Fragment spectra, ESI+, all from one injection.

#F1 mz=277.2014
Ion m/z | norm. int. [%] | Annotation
221.117 | 3 | 
217.123 | 3 | 
175.111 | 4 | 
173.154 | 16 | C10H21O2+
161.096 | 6 | C11H13O+
137.059 | 4 | 
117.091 | 19 | C6H13O2+
115.112 | 38 | C7H15O+
109.101 | 4 | 
109.065 | 3 | 
97.101 | 5 | C7H13+
93.070 | 4 | 
87.044 | 100 | C4H7O2+
80.948 | 3 | 
Which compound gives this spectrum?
C14H29O5+; most likely C14H28O5 as [M+H]+. No structure assigned. Estimated probability 0.97. Eluted at 588 s.

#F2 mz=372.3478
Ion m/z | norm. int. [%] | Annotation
372.347 | 63 | C22H46NO3+ precursor
327.202 | 7 | 
313.274 | 9 | C19H37O3+
286.010 | 7 | 
283.263 | 100 | C18H35O2+
133.086 | 11 | 
111.117 | 6 | C8H15+
109.101 | 7 | C8H13+
97.101 | 11 | C7H13+
95.086 | 11 | C7H11+
91.057 | 10 | 
89.060 | 15 | 
83.086 | 9 | C6H11+
81.070 | 9 | C6H9+
Identity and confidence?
Ion formula C22H46NO3+; adduct and structure open. Estimated probability 0.94. Eluted at 630 s.

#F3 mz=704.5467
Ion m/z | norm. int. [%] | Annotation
704.546 | 100 | C42H74NO7+ precursor
563.466 | 20 | C35H63O5+
545.456 | 4 | C35H61O4+
494.349 | 6 | C28H48NO6+
446.347 | 11 | C24H48NO6+
251.200 | 4 | C16H27O2+
236.149 | 11 | C10H22NO5+
184.074 | 16 | 
144.102 | 4 | C7H14NO2+
125.096 | 5 | C8H13O+
109.101 | 4 | C8H13+
100.112 | 6 | C6H14N+
95.085 | 7 | C7H11+
81.070 | 5 | C6H9+
Identity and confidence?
DGTS 32:4, C42H73NO7, [M+H]+; DGTS or DGTA betaine lipid by its class-specific fragments. Only the total of carbons and double bonds is known. Eluted at 648 s.

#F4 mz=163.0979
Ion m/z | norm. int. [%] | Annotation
163.098 | 100 | C8H11N4+ precursor
146.071 | 2 | C8H8N3+
140.082 | 11 | 
136.087 | 3 | C7H10N3+
135.091 | 1 | 
123.079 | 5 | C6H9N3+•
122.096 | 1 | 
122.071 | 17 | C6H8N3+
121.076 | 1 | C7H9N2+
95.060 | 1 | C5H7N2+
81.045 | 1 | 
What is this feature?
Ion formula C8H11N4+; adduct and structure open. Estimated probability 1.00. Eluted at 738 s.

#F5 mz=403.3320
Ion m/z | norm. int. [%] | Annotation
403.332 | 9 | C25H43N2O2+ precursor
385.324 | 3 | 
282.278 | 11 | C18H36NO+
281.295 | 24 | C18H37N2+
239.892 | 2 | 
165.102 | 34 | C9H13N2O+
156.966 | 2 | 
148.076 | 100 | C9H10NO+
147.092 | 17 | C9H11N2+
129.017 | 2 | 
105.034 | 11 | C7H5O+
83.086 | 2 | 
75.957 | 2 | 
What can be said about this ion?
C25H43N2O2+; most likely C25H42N2O2 as [M+H]+. No structure assigned. Likely class: Benzene and substituted derivatives. Estimated probability 0.99. Eluted at 681 s.

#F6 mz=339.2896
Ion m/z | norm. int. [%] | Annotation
321.278 | 100 | C21H37O2+
303.268 | 20 | C21H35O+
191.179 | 21 | C14H23+
151.148 | 55 | C11H19+
149.133 | 28 | C11H17+
137.132 | 22 | C10H17+
137.096 | 30 | C9H13O+
123.117 | 51 | C9H15+
121.101 | 25 | C9H13+
111.080 | 21 | C7H11O+
109.101 | 90 | C8H13+
95.086 | 44 | C7H11+
83.086 | 22 | C6H11+
81.070 | 22 | C6H9+
Identity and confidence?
Ion formula C21H39O3+; adduct and structure open. Estimated probability 0.99. Eluted at 647 s.

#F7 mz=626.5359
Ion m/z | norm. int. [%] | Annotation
608.525 | 35 | C37H70NO5+
590.514 | 32 | C37H68NO4+
576.497 | 14 | C36H66NO4+
328.285 | 11 | C19H38NO3+
310.274 | 100 | C19H36NO2+
296.258 | 32 | C18H34NO2+
278.248 | 44 | C18H32NO+
116.071 | 10 | C5H10NO2+
115.086 | 11 | 
114.055 | 17 | C5H8NO2+
112.076 | 14 | C6H10NO+
110.060 | 18 | C6H8NO+
93.070 | 11 | C7H9+
84.045 | 14 | C4H6NO+
What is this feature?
Ion formula C37H72NO6+; adduct and structure open. Estimated probability 0.98. Eluted at 636 s.

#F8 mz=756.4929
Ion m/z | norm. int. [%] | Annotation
511.258 | 9 | C23H43O10S+
495.441 | 42 | C31H59O4+
313.274 | 5 | C19H37O3+
285.242 | 100 | C17H33O3+
257.211 | 8 | C15H29O3+
211.206 | 7 | C14H27O+
184.073 | 7 | 
123.117 | 6 | C9H15+
109.101 | 10 | C8H13+
97.101 | 4 | C7H13+
95.086 | 14 | C7H11+
85.101 | 7 | C6H13+
83.086 | 5 | C6H11+
81.070 | 6 | C6H9+
Which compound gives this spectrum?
Fragments are those of a sulfoquinovosyldiacylglycerol. Mass fits SQDG 14:0_14:0, C37H70O12S, as [M+NH4]+. Eluted at 627 s.

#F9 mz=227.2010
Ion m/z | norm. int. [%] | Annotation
191.179 | 79 | C14H23+
151.148 | 100 | C11H19+
149.133 | 63 | C11H17+
135.117 | 54 | 
123.117 | 41 | C9H15+
121.101 | 63 | C9H13+
109.101 | 97 | C8H13+
107.086 | 37 | C8H11+
99.081 | 14 | C6H11O+
95.086 | 92 | C7H11+
90.977 | 92 | 
85.065 | 19 | C5H9O+
83.086 | 27 | C6H11+
81.070 | 25 | C6H9+
Identity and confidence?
C14H27O2+; most likely C14H26O2 as [M+H]+. No structure assigned. Estimated probability 0.94. Eluted at 584 s.

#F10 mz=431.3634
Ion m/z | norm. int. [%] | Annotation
431.363 | 8 | C27H47N2O2+ precursor
373.803 | 1 | 
324.041 | 1 | 
312.297 | 1 | 
310.311 | 10 | C20H40NO+
309.326 | 25 | C20H41N2+
305.046 | 1 | 
288.289 | 1 | 
165.102 | 36 | C9H13N2O+
148.076 | 100 | C9H10NO+
147.092 | 17 | C9H11N2+
105.033 | 10 | C7H5O+
Which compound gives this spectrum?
C27H47N2O2+; most likely C27H46N2O2 as [M+H]+. No structure assigned. Likely class: Benzene and substituted derivatives. Estimated probability 1.00. Eluted at 714 s.

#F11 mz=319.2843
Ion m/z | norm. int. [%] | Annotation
276.852 | 3 | 
151.096 | 31 | C6H15O4+
133.086 | 19 | 
100.129 | 3 | 
90.863 | 3 | 
89.060 | 100 | 
85.101 | 15 | C6H13+
What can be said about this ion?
Ion formula C18H39O4+; adduct and structure open. Likely class: Organooxygen compounds. Estimated probability 1.00. Eluted at 657 s.

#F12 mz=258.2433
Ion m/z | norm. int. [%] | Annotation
258.243 | 100 | C15H32NO2+ precursor
241.216 | 8 | C15H29O2+
241.107 | 2 | 
240.269 | 2 | 
240.232 | 36 | C15H30NO+
230.248 | 89 | C14H32NO+
212.237 | 6 | C14H30N+
193.889 | 2 | 
104.008 | 2 | 
90.977 | 2 | 
87.977 | 3 | 
85.101 | 3 | 
83.086 | 2 | 
80.948 | 5 | 
Best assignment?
C15H32NO2+; most likely C15H31NO2 as [M+H]+. No structure assigned. Estimated probability 0.92. Eluted at 623 s.

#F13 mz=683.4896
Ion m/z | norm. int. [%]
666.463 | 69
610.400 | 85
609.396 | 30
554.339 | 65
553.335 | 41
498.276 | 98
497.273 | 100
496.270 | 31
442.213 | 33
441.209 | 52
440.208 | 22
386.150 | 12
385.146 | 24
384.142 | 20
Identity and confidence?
Unassigned. Eluted at 671 s.

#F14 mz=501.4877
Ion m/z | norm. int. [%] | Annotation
483.479 | 9 | C31H63O3+
419.426 | 6 | C29H55O+
149.175 | 4 | 
121.086 | 50 | C5H13O3+
111.117 | 10 | C8H15+
109.101 | 8 | C8H13+
103.076 | 24 | C5H11O2+
97.101 | 31 | C7H13+
95.085 | 11 | C7H11+
89.060 | 100 | 
85.101 | 12 | C6H13+
83.086 | 20 | C6H11+
81.070 | 7 | C6H9+
Which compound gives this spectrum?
Ion formula C31H65O4+; adduct and structure open. Estimated probability 0.96. Eluted at 735 s.

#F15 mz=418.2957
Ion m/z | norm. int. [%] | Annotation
383.258 | 12 | C25H35O3+
345.207 | 6 | C21H29O4+
327.196 | 51 | 
271.134 | 4 | 
195.138 | 100 | C12H19O2+
187.112 | 16 | C13H15O+
167.143 | 9 | C11H19O+
151.149 | 9 | C11H19+
149.133 | 10 | C11H17+
139.075 | 11 | C8H11O2+
131.049 | 12 | C9H7O+
111.081 | 3 | 
109.102 | 17 | C8H13+
95.086 | 3 | 
Which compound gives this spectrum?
C25H40NO4+; most likely C25H36O4 as [M+NH4]+. No structure assigned. Estimated probability 0.92. Eluted at 636 s.

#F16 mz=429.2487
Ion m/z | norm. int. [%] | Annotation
411.238 | 28 | C22H35O7+
355.175 | 8 | C18H27O7+
293.175 | 26 | C17H25O4+
265.180 | 5 | C16H25O3+
237.112 | 100 | C13H17O4+
219.102 | 4 | C13H15O3+
209.117 | 52 | C12H17O3+
191.107 | 5 | C12H15O2+
181.049 | 10 | C9H9O4+
153.055 | 6 | C8H9O3+
111.044 | 2 | 
101.060 | 2 | 
83.050 | 3 | 
Which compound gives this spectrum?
Ion formula C22H37O8+; adduct and structure open. Estimated probability 0.98. Eluted at 495 s.

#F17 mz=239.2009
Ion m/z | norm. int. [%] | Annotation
239.201 | 83 | C15H27O2+ precursor
221.190 | 20 | C15H25O+
167.143 | 13 | C11H19O+
155.107 | 5 | C9H15O2+
139.112 | 42 | C9H15O+
133.086 | 11 | 
127.075 | 26 | C7H11O2+
101.096 | 31 | C6H13O+
99.044 | 100 | C5H7O2+
97.065 | 17 | C6H9O+
89.060 | 25 | 
85.029 | 15 | C4H5O2+
83.086 | 11 | C6H11+
81.070 | 6 | C6H9+
What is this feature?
Ion formula C15H27O2+; adduct and structure open. Estimated probability 1.00. Eluted at 638 s.

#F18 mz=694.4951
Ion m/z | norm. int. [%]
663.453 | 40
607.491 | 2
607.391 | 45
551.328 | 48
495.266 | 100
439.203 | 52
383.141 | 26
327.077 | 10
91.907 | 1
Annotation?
No annotation. Eluted at 671 s.

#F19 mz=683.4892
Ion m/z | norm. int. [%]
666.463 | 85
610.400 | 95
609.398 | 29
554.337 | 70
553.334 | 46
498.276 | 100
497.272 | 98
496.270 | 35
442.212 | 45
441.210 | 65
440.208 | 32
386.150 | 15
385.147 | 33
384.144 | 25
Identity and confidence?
Unassigned. Eluted at 664 s.

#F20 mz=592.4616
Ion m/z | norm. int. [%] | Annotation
574.450 | 28 | C32H64NO5S+
556.440 | 15 | C32H62NO4S+
352.252 | 73 | C17H38NO4S+
334.241 | 100 | C17H36NO3S+
252.269 | 11 | C17H34N+
133.086 | 3 | 
124.006 | 37 | C2H6NO3S+
123.117 | 6 | C9H15+
109.101 | 9 | C8H13+
105.996 | 4 | 
97.101 | 4 | 
95.086 | 7 | C7H11+
83.086 | 6 | C6H11+
81.070 | 8 | C6H9+
Annotation?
C32H66NO6S+; most likely C32H65NO6S as [M+H]+. No structure assigned. Likely class: Fatty Acyls. Estimated probability 0.94. Eluted at 622 s.
Chance of each structure for C32H65NO6S [M+H]+: CC(C)CCCCCCCCCCCC(O)C(CS(=O)(=O)O)NC(=O)C(O)CCCCCCCCCCC(C)C, p=23%; CCCCCCCCCCCCCCC(O)C(CS(=O)(=O)O)NC(=O)C(O)CCCCCCCCCCCCC, p=3%; other, p=74%

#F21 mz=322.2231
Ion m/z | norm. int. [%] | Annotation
215.164 | 5 | C12H23O3+
203.165 | 3 | 
185.154 | 100 | C11H21O2+
173.154 | 9 | C10H21O2+
155.143 | 72 | C10H19O+
153.128 | 2 | 
141.127 | 3 | 
125.132 | 5 | C9H17+
123.117 | 33 | C9H15+
113.096 | 5 | C7H13O+
99.080 | 17 | C6H11O+
85.065 | 5 | C5H9O+
83.086 | 20 | C6H11+
81.070 | 19 | C6H9+
Which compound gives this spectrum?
C15H32NO6+; most likely C15H28O6 as [M+NH4]+. No structure assigned. Estimated probability 0.98. Eluted at 621 s.
Chance of each structure for C15H28O6 [M+NH4]+: 9-(acetyloxymethoxy)nonoxymethyl acetate, CC(=O)OCOCCCCCCCCCOCOC(C)=O, p=16%; other, p=84%

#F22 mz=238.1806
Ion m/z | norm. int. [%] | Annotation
238.181 | 1 | C14H24NO2+ precursor
221.154 | 49 | C14H21O2+
197.118 | 5 | 
179.093 | 3 | 
165.091 | 100 | C10H13O2+
163.075 | 2 | 
151.075 | 23 | C9H11O2+
147.081 | 6 | 
137.096 | 6 | C9H13O+
137.060 | 10 | C8H9O2+
136.086 | 2 | 
135.117 | 2 | 
119.086 | 4 | 
87.977 | 7 | 
Which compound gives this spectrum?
Ion formula C14H24NO2+; adduct and structure open. Estimated probability 1.00. Eluted at 613 s.

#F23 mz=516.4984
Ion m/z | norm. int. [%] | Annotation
379.393 | 64 | 
361.382 | 23 | 
137.132 | 18 | C10H17+
123.116 | 29 | C9H15+
121.086 | 73 | C5H13O3+
111.117 | 36 | C8H15+
109.101 | 68 | C8H13+
103.075 | 45 | C5H11O2+
97.101 | 65 | C7H13+
95.085 | 100 | C7H11+
89.060 | 56 | 
85.101 | 15 | C6H13+
83.086 | 68 | C6H11+
81.070 | 53 | C6H9+
Annotation?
C31H66NO4+; most likely C31H62O4 as [M+NH4]+. No structure assigned. Estimated probability 0.96. Eluted at 684 s.

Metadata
Acquired on: Q Exactive
Run type: blank
Method: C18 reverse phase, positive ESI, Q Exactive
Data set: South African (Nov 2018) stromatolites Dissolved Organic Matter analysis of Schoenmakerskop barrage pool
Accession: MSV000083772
